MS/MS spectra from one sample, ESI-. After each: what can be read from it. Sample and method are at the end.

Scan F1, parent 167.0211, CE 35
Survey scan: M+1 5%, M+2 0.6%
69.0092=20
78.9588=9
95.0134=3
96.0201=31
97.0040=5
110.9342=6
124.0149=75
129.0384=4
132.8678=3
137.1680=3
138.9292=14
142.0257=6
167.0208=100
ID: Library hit: Uric acid; C5H4N4O3; [M-H]-; [nH]1c(=O)[nH]c(=O)c2[nH]c(=O)[nH]c12. Regioisomers cannot be ruled out by MS2. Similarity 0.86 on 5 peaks. Elutes at 1.8 min.
Peak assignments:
69.0092 C2HN2O- (loss of C3H2N2O2)
96.0201 C3H2N3O- (loss of C2HNO2)
97.0040 C3HN2O2- (loss of C2H2N2O)
124.0149 C4H2N3O2- (loss of HNCO)
167.0208 precursor

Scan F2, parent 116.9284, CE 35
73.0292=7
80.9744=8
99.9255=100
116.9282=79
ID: Not annotated. Elutes at 1.8 min.

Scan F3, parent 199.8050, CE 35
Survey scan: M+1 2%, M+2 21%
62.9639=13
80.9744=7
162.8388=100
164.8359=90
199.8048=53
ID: No confident match or formula. Elutes at 1.8 min.

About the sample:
Species: Homo sapiens
Instrument: Thermo Fusion Tribrid Orbitrap
Sample: material: colon biopsy; treatment: before FMT-AID; clinical group: ulcerative colitis; factor: Pre-FMT; sample source: Biopsy; chromatography: Reversed phase; ACQUITY UPLC CSH C18 (100 x 1 mm, 1.7 um)
Project: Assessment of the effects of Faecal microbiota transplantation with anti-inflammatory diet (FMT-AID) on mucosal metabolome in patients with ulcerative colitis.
